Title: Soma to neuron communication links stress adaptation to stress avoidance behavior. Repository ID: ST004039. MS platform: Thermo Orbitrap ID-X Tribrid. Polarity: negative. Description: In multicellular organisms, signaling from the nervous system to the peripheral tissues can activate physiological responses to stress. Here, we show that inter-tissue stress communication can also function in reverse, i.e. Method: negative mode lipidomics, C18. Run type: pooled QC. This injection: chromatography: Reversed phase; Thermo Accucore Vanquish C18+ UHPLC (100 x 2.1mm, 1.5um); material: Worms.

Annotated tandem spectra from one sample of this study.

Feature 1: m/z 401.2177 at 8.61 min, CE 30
51.978(0.20)|59.014(1.00) "C2H3O2-"|127.108(0.21)|360.839(0.21)
What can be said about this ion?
Ion formula C20H33O8-; adduct and structure open. Estimated probability 0.99.

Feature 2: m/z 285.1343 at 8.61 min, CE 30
59.014(1.00) "C2H3O2-"|87.009(0.63) "C3H3O3-"|136.998(0.31)
Annotation?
Ion formula C14H21O6-; adduct and structure open. Estimated probability 0.91.

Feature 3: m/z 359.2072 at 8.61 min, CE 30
59.014(1.00) "C2H3O2-"|87.009(0.15) "C3H3O3-"|94.018(0.11)|111.045(0.12) "C6H7O2-"|299.914(0.13)
What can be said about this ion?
Ion formula C18H31O7-; adduct and structure open. Estimated probability 0.96.

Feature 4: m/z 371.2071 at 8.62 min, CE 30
59.014(1.00) "C2H3O2-"|87.009(0.34) "C3H3O3-"|88.116(0.25)|113.149(0.23)|337.276(0.26)
Best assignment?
Ion formula C19H31O7-; adduct and structure open. Estimated probability 0.97.

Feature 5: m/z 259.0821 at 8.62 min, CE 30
57.035(0.18) "C3H5O-"|59.014(0.62) "C2H3O2-"|73.029(0.14) "C3H5O2-"|87.009(1.00) "C3H3O3-"|99.045(0.21) "C5H7O2-"|119.991(0.13)|259.086(0.24)
Which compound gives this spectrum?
Ion formula C11H15O7-; adduct and structure open. Estimated probability 0.99.

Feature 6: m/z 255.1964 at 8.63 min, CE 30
87.009(0.07) "C3H3O3-"|101.033(0.05)|211.170(0.07) "C13H23O2- (loss of C2H4O)"|243.916(0.06)|255.197(1.00) "C15H27O3- (precursor)"
Annotation?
Ion formula C15H27O3-; adduct and structure open. Estimated probability 0.96.

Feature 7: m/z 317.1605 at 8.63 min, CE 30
55.034(0.18)|59.014(1.00) "C2H3O2-"|87.009(0.49) "C3H3O3-"|99.046(0.58) "C5H7O2-"|113.061(0.18) "C6H9O2-"|317.158(0.25) "C15H25O7- (precursor)"
What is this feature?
Ion formula C15H25O7-; adduct and structure open. Estimated probability 0.98.

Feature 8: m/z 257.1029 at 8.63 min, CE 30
87.009(1.00) "C3H3O3-"|87.045(0.53) "C4H7O2-"|127.078(0.44)|153.093(0.95) "C9H13O2-"|180.889(0.40)|213.115(0.44)|257.105(0.91) "C12H17O6- (precursor)"
Annotation?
Ion formula C12H17O6-; adduct and structure open. Estimated probability 0.97.

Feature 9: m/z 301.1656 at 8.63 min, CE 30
57.034(0.25) "C3H5O-"|59.014(1.00) "C2H3O2-"|87.009(0.32) "C3H3O3-"|88.982(0.24)|99.046(0.23) "C5H7O2-"|301.166(0.97) "C15H25O6- (precursor)"
Which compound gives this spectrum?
Ion formula C15H25O6-; adduct and structure open. Estimated probability 0.98.

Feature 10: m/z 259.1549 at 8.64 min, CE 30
57.035(0.14) "C3H5O-"|59.014(0.43) "C2H3O2-"|87.009(1.00) "C3H3O3-"|99.045(0.24) "C5H7O2-"|143.072(0.13) "C7H11O3-"|199.862(0.11)|259.156(0.41) "C13H23O5- (precursor)"
What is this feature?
Ion formula C13H23O5-; adduct and structure open. Estimated probability 1.00.

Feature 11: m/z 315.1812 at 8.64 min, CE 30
59.014(1.00) "C2H3O2-"|87.009(0.30) "C3H3O3-"|202.241(0.15)|223.831(0.18)|315.184(0.33) "C16H27O6- (precursor)"
Identity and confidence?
Ion formula C16H27O6-; adduct and structure open. Estimated probability 0.99.

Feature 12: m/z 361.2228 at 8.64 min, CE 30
59.014(1.00) "C2H3O2-"|73.030(0.22) "C3H5O2-"|86.049(0.16)|99.046(0.17) "C5H7O2-"|113.061(0.22) "C6H9O2-"|171.152(0.17)|301.167(0.42)|324.295(0.21)|333.838(0.16)
Identity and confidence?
Ion formula C18H33O7-; adduct and structure open. Estimated probability 0.98.
